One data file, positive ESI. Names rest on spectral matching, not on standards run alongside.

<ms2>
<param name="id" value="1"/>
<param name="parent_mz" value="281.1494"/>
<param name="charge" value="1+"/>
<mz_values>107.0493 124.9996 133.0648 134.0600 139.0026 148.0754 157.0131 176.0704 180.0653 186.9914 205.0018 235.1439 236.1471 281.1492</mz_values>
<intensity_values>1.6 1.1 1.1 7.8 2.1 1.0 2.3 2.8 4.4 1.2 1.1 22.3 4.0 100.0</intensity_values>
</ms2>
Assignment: Tentative composition C14H21N2O4+. Confidence 0.90. RT = 33 s.
Peak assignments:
  281.1492: C14H21N2O4+ (precursor)
  235.1439: C13H19N2O2+
  180.0653: C9H10NO3+
  176.0704: C10H10NO2+
  148.0754: C9H10NO+
  134.0600: C8H8NO+
  133.0648: C9H9O+
  107.0493: C7H7O+
Structure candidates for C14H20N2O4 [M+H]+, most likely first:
  CCC(C)C(N=Cc1c(CO)cnc(C)c1O)C(=O)O: 17%
  Val-Tyr, CC(C)C(N)C(=O)NC(Cc1ccc(O)cc1)C(=O)O: 3%
  not listed: 80%

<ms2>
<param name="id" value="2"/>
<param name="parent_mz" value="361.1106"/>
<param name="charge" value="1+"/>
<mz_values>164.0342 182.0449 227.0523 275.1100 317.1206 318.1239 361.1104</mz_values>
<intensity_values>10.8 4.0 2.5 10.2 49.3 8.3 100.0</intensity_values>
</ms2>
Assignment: C13H22NaO10+; most likely C13H22O10 as [M+Na]+. No structure assigned. Confidence 0.97. RT = 33 s.
Peak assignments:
  361.1104: C13H22NaO10+ (precursor)
  317.1206: C12H22NaO8+
  275.1100: C10H20NaO7+
  227.0523: C8H12NaO6+

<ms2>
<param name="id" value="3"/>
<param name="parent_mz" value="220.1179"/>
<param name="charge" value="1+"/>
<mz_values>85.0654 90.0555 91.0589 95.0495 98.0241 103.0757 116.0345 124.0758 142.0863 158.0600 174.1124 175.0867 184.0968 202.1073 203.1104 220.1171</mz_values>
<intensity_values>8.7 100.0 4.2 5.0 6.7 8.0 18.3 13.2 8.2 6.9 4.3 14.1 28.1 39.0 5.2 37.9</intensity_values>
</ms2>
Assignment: Putatively pantothenic acid (C9H17NO5, [M+H]+): CC(C)(CO)C(O)C(=O)NCCC(=O)O. Compound class: Organooxygen compounds. RT = 35 s.
Peak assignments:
  220.1171: C9H18NO5+ (precursor)
  202.1073: C9H16NO4+
  184.0968: C9H14NO3+
  174.1124: C8H16NO3+
  142.0863: C7H12NO2+
  124.0758: C7H10NO+
  116.0345: C4H6NO3+ (*C(=O)NCCC(=O)O)
  103.0757: C5H11O2+ (*C(O)C(C)(C)CO)
  98.0241: C4H4NO2+
  95.0495: C6H7O+
  90.0555: C3H8NO2+
  85.0654: C5H9O+

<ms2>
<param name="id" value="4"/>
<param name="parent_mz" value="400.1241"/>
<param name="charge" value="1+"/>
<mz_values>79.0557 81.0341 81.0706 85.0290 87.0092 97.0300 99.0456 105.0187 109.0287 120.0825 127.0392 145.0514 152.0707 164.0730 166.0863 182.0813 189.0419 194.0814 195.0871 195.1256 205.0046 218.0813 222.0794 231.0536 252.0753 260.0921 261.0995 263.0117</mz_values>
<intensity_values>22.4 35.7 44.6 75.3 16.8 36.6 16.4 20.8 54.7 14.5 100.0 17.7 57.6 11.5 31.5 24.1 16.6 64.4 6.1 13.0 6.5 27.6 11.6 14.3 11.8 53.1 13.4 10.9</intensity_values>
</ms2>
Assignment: C17H22NO10+; most likely C17H21NO10 as [M+H]+. No structure assigned. Confidence 0.97. RT = 36 s.
Peak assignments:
  261.0995: C14H15NO4+•
  260.0921: C14H14NO4+
  231.0536: C12H9NO4+•
  218.0813: C12H12NO3+
  195.1256: C11H17NO2+•
  194.0814: C10H12NO3+
  189.0419: C10H7NO3+•
  182.0813: C9H12NO3+
  166.0863: C9H12NO2+
  152.0707: C8H10NO2+
  127.0392: C6H7O3+
  109.0287: C6H5O2+
  105.0187: C3H5O4+
  85.0290: C4H5O2+
  81.0706: C6H9+
  81.0341: C5H5O+
Structure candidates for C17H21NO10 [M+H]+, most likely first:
  O=C(O)CC(=O)OCC1OC(N2C(=O)C3CC=CCC3C2=O)C(O)C(O)C1O (in silico): 14%
  not listed: 86%

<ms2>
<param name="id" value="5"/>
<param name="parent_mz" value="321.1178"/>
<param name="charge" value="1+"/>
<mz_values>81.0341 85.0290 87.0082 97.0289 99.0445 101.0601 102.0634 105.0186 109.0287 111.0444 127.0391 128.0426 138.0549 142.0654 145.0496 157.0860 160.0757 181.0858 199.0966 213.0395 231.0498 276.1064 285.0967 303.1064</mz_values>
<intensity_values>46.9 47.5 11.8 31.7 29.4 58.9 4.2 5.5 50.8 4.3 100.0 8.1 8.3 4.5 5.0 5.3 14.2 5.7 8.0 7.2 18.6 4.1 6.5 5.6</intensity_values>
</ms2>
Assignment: C13H21O9+; most likely C13H20O9 as [M+H]+. No structure assigned. Confidence 0.80. RT = 37 s.
Peak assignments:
  285.0967: C13H17O7+
  231.0498: C9H11O7+
  199.0966: C10H15O4+
  181.0858: C10H13O3+
  157.0860: C8H13O3+
  145.0496: C6H9O4+
  127.0391: C6H7O3+
  111.0444: C6H7O2+
  109.0287: C6H5O2+
  105.0186: C3H5O4+
  101.0601: C5H9O2+
  99.0445: C5H7O2+
  97.0289: C5H5O2+
  87.0082: C3H3O3+
  85.0290: C4H5O2+
  81.0341: C5H5O+

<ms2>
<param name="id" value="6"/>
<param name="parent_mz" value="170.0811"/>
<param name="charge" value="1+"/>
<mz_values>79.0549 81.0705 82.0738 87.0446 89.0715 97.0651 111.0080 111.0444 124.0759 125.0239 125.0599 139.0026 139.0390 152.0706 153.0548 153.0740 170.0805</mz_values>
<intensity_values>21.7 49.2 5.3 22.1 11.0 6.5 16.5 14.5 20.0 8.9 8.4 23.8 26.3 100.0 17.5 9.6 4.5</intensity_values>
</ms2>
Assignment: Composition C8H12NO3+; not identified further. Confidence 0.99. RT = 38 s.
Peak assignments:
  170.0805: C8H12NO3+ (precursor)
  153.0548: C8H9O3+
  152.0706: C8H10NO2+
  139.0390: C7H7O3+
  125.0599: C7H9O2+
  125.0239: C6H5O3+
  124.0759: C7H10NO+
  111.0444: C6H7O2+
  111.0080: C5H3O3+
  97.0651: C6H9O+
  87.0446: C4H7O2+
  81.0705: C6H9+
  79.0549: C6H7+

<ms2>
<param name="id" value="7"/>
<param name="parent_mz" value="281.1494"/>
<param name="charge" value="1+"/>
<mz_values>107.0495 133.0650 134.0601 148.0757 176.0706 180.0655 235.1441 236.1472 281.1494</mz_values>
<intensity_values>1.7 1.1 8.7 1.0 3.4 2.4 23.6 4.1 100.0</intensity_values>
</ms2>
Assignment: Tentative composition C14H21N2O4+. Class: Carboxylic acids and derivatives. Confidence 0.90. RT = 38 s.
Peak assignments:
  281.1494: C14H21N2O4+ (precursor)
  235.1441: C13H19N2O2+
  180.0655: C9H10NO3+
  176.0706: C10H10NO2+
  148.0757: C9H10NO+
  134.0601: C8H8NO+
  133.0650: C9H9O+
  107.0495: C7H7O+

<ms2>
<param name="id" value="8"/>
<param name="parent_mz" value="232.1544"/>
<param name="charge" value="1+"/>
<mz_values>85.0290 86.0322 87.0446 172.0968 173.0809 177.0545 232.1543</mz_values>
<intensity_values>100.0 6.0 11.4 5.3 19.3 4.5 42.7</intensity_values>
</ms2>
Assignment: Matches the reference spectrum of CAR 4:0: C11H21NO4, ion [M+H]+. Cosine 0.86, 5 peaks. RT = 39 s.
Peak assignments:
  232.1543: C11H22NO4+ (precursor)
  173.0809: C8H13O4+
  85.0290: C4H5O2+

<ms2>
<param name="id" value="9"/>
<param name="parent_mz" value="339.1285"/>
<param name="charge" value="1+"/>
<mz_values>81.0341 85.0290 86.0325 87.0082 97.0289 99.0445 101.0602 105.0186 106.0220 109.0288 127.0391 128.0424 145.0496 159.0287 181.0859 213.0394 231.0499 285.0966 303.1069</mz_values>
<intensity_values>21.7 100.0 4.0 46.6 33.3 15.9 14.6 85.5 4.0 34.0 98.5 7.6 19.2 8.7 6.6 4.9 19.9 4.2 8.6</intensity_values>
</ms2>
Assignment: C13H23O10+; most likely C13H22O10 as [M+H]+. No structure assigned. Confidence 0.99. RT = 39 s.
Peak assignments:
  303.1069: C13H19O8+
  285.0966: C13H17O7+
  181.0859: C10H13O3+
  159.0287: C6H7O5+
  145.0496: C6H9O4+
  127.0391: C6H7O3+
  109.0288: C6H5O2+
  105.0186: C3H5O4+
  101.0602: C5H9O2+
  99.0445: C5H7O2+
  97.0289: C5H5O2+
  87.0082: C3H3O3+
  85.0290: C4H5O2+
  81.0341: C5H5O+

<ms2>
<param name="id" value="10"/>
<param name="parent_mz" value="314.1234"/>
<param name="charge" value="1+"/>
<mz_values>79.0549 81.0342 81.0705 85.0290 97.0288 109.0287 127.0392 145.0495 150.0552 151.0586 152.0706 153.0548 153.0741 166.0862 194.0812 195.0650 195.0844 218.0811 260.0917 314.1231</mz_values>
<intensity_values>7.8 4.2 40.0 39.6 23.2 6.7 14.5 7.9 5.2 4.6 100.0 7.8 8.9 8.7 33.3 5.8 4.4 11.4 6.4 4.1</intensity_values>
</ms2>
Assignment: C14H20NO7+; most likely C14H19NO7 as [M+H]+. No structure assigned. Confidence 0.91. RT = 40 s.
Peak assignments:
  314.1231: C14H20NO7+ (precursor)
  260.0917: C14H14NO4+
  218.0811: C12H12NO3+
  195.0650: C10H11O4+
  194.0812: C10H12NO3+
  166.0862: C9H12NO2+
  153.0548: C8H9O3+
  152.0706: C8H10NO2+
  150.0552: C8H8NO2+
  145.0495: C6H9O4+
  127.0392: C6H7O3+
  109.0287: C6H5O2+
  97.0288: C5H5O2+
  85.0290: C4H5O2+
  81.0705: C6H9+
  81.0342: C5H5O+
  79.0549: C6H7+
Structure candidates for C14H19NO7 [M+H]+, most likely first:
  O=C1C2CC=CCC2C(=O)N1C1OC(CO)C(O)C(O)C1O (in silico): 20%
  not listed: 80%

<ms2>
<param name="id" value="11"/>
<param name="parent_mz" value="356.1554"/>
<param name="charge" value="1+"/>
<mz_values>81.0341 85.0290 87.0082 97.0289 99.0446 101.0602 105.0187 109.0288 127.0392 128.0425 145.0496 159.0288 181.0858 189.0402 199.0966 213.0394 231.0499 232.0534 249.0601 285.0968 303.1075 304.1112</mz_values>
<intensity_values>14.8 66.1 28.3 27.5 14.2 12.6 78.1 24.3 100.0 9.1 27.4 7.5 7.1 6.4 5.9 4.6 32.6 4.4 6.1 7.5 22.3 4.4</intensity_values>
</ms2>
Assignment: C13H26NO10+; most likely C13H22O10 as [M+NH4]+. No structure assigned. Confidence 0.99. RT = 40 s.
Peak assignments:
  303.1075: C13H19O8+
  285.0968: C13H17O7+
  199.0966: C10H15O4+
  189.0402: C7H9O6+
  181.0858: C10H13O3+
  159.0288: C6H7O5+
  145.0496: C6H9O4+
  127.0392: C6H7O3+
  109.0288: C6H5O2+
  105.0187: C3H5O4+
  101.0602: C5H9O2+
  99.0446: C5H7O2+
  97.0289: C5H5O2+
  87.0082: C3H3O3+
  85.0290: C4H5O2+
  81.0341: C5H5O+

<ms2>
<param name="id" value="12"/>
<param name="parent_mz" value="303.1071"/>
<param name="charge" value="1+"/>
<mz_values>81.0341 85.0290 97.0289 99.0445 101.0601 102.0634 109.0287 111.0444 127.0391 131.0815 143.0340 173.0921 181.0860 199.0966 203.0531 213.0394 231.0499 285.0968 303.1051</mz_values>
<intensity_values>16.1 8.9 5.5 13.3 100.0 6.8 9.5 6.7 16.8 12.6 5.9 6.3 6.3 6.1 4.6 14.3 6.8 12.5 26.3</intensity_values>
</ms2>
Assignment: Composition C13H19O8+; not identified further. This ion alone may not settle the call. Confidence 0.97. Co-elutes with scan 11, which gives this ion as a fragment: possibly formed in the source. RT = 41 s.
Peak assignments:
  303.1051: C13H19O8+ (precursor)
  285.0968: C13H17O7+
  231.0499: C9H11O7+
  213.0394: C9H9O6+
  199.0966: C10H15O4+
  181.0860: C10H13O3+
  143.0340: C6H7O4+
  127.0391: C6H7O3+
  111.0444: C6H7O2+
  109.0287: C6H5O2+
  101.0601: C5H9O2+
  99.0445: C5H7O2+
  97.0289: C5H5O2+
  85.0290: C4H5O2+
  81.0341: C5H5O+

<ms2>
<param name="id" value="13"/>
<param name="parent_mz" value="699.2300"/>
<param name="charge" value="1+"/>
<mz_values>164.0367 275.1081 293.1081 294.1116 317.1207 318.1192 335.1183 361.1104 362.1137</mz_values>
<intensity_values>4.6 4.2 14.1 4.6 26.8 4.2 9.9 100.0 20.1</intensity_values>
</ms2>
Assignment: C26H44NaO20+; most likely C13H22O10 as [2M+Na]+. No structure assigned. This ion alone may not settle the call. Confidence 0.92. RT = 41 s.
Peak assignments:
  361.1104: C13H22NaO10+
  335.1183: C10H23O12+
  317.1207: C12H22NaO8+
  275.1081: C19H15O2+

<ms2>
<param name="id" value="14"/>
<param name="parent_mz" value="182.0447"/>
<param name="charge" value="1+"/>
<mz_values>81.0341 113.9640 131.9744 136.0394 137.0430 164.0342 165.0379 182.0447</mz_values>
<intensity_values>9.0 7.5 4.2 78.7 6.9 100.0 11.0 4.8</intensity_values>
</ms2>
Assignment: Tentative: DIBOA (C8H7NO4, [M+H]+), O=C1C(O)Oc2ccccc2N1O, or a close isomer. Belongs to Organoheterocyclic compounds / Benzoxazines. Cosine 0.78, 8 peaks. RT = 43 s.
Peak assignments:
  182.0447: C8H8NO4+ (precursor)
  164.0342: C8H6NO3+
  136.0394: C7H6NO2+

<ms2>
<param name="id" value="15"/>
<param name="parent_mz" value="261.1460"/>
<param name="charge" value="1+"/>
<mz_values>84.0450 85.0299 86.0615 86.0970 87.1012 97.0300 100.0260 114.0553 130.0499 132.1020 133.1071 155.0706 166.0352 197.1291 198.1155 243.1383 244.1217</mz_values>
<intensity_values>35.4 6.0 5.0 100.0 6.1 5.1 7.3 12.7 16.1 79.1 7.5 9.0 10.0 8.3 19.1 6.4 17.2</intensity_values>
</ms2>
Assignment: [M+H]+ of C11H20N2O5. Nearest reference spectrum gamma-Glutamylleucine, CC(C)CC(N=C(O)CCC(N)C(=O)O)C(=O)O; the fit is partial, so an isomer is as likely. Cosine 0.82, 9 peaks. RT = 44 s.
Peak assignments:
  132.1020: C6H14NO2+
  130.0499: C5H8NO3+
  86.0970: C5H12N+
  84.0450: C4H6NO+

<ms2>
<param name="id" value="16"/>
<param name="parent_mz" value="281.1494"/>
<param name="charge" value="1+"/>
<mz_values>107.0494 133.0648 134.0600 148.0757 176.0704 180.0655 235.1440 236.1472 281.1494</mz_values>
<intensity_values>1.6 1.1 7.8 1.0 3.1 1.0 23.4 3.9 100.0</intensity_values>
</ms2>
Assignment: Tentative composition C14H21N2O4+. Class: Carboxylic acids and derivatives. Confidence 0.90. RT = 44 s.
Peak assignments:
  281.1494: C14H21N2O4+ (precursor)
  235.1440: C13H19N2O2+
  180.0655: C9H10NO3+
  176.0704: C10H10NO2+
  148.0757: C9H10NO+
  134.0600: C8H8NO+
  133.0648: C9H9O+
  107.0494: C7H7O+
Structure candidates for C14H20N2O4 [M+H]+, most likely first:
  CCC(C)C(N=Cc1c(CO)cnc(C)c1O)C(=O)O: 17%
  Val-Tyr, CC(C)C(N)C(=O)NC(Cc1ccc(O)cc1)C(=O)O: 3%
  not listed: 80%

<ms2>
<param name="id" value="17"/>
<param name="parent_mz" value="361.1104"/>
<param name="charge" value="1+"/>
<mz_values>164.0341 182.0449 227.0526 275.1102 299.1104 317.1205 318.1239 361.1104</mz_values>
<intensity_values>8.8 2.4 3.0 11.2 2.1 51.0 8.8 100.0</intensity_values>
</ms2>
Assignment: C13H22NaO10+; most likely C13H22O10 as [M+Na]+. No structure assigned. Confidence 0.98. RT = 44 s.
Peak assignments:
  361.1104: C13H22NaO10+ (precursor)
  317.1205: C12H22NaO8+
  299.1104: C12H20NaO7+
  275.1102: C10H20NaO7+
  227.0526: C8H12NaO6+

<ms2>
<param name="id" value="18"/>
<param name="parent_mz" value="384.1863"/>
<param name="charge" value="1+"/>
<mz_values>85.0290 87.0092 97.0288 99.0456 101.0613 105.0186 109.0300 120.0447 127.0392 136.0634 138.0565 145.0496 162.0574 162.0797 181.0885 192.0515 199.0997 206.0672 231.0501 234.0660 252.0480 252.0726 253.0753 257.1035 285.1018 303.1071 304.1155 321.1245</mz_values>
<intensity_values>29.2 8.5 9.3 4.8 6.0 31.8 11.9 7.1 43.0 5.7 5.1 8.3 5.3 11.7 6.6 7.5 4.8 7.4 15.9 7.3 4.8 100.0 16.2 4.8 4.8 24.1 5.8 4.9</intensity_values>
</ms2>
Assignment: Composition C15H30NO10+; not identified further. Confidence 0.99. RT = 44 s.
Peak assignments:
  303.1071: C13H19O8+
  257.1035: C12H17O6+
  252.0726: C8H14NO8+
  206.0672: C7H12NO6+
  192.0515: C6H10NO6+
  145.0496: C6H9O4+
  127.0392: C6H7O3+
  105.0186: C3H5O4+
  97.0288: C5H5O2+
  85.0290: C4H5O2+

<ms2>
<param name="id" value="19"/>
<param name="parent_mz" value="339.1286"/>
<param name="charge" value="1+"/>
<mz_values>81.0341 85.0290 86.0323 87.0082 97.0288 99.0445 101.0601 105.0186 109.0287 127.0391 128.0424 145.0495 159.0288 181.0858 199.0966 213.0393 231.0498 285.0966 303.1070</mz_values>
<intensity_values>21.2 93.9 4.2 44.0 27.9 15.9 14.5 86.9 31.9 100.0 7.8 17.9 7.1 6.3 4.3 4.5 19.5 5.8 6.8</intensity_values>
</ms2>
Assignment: C13H23O10+; most likely C13H22O10 as [M+H]+. No structure assigned. Confidence 0.99. RT = 45 s.
Peak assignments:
  303.1070: C13H19O8+
  285.0966: C13H17O7+
  199.0966: C10H15O4+
  181.0858: C10H13O3+
  159.0288: C6H7O5+
  145.0495: C6H9O4+
  127.0391: C6H7O3+
  109.0287: C6H5O2+
  105.0186: C3H5O4+
  101.0601: C5H9O2+
  99.0445: C5H7O2+
  97.0288: C5H5O2+
  87.0082: C3H3O3+
  85.0290: C4H5O2+
  81.0341: C5H5O+

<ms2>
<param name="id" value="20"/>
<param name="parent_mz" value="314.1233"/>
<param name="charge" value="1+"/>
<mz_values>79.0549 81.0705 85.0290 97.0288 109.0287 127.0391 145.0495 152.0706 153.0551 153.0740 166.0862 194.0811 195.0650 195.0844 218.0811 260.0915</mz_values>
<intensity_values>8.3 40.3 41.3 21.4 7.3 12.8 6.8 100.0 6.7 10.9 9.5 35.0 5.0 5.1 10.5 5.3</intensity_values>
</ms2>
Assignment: Composition C14H20NO7+; not identified further. Confidence 1.00. RT = 45 s.
Peak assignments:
  260.0915: C14H14NO4+
  218.0811: C12H12NO3+
  195.0650: C10H11O4+
  194.0811: C10H12NO3+
  166.0862: C9H12NO2+
  153.0551: C8H9O3+
  152.0706: C8H10NO2+
  145.0495: C6H9O4+
  127.0391: C6H7O3+
  109.0287: C6H5O2+
  97.0288: C5H5O2+
  85.0290: C4H5O2+
  81.0705: C6H9+
  79.0549: C6H7+

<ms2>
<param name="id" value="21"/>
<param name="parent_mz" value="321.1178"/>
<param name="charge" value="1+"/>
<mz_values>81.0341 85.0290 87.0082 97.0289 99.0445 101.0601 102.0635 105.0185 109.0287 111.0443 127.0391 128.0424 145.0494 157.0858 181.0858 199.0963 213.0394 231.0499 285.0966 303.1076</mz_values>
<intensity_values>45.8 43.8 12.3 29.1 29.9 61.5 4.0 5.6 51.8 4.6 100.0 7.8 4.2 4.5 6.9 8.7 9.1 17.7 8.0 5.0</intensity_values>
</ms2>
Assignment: Composition C13H21O9+; not identified further. Confidence 0.99. RT = 48 s.
Peak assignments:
  303.1076: C13H19O8+
  285.0966: C13H17O7+
  231.0499: C9H11O7+
  199.0963: C10H15O4+
  181.0858: C10H13O3+
  157.0858: C8H13O3+
  145.0494: C6H9O4+
  127.0391: C6H7O3+
  111.0443: C6H7O2+
  109.0287: C6H5O2+
  105.0185: C3H5O4+
  101.0601: C5H9O2+
  99.0445: C5H7O2+
  97.0289: C5H5O2+
  87.0082: C3H3O3+
  85.0290: C4H5O2+
  81.0341: C5H5O+

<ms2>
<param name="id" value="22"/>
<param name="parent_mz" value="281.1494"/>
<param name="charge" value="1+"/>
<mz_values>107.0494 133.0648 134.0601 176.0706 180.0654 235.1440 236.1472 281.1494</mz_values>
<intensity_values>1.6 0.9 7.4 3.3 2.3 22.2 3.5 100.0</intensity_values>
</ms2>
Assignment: Tentative composition C14H21N2O4+. Class: Carboxylic acids and derivatives. Confidence 0.90. RT = 49 s.
Peak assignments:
  281.1494: C14H21N2O4+ (precursor)
  235.1440: C13H19N2O2+
  180.0654: C9H10NO3+
  176.0706: C10H10NO2+
  134.0601: C8H8NO+
  133.0648: C9H9O+
  107.0494: C7H7O+
Structure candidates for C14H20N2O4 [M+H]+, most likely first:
  CCC(C)C(N=Cc1c(CO)cnc(C)c1O)C(=O)O: 17%
  Val-Tyr, CC(C)C(N)C(=O)NC(Cc1ccc(O)cc1)C(=O)O: 3%
  not listed: 80%

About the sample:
Organism or sample type: Zea mays
Instrument: Q-Exactive
Study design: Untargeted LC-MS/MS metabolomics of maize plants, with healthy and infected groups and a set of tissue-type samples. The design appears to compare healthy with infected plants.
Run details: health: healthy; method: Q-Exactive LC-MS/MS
Dataset: 3D-Maize I
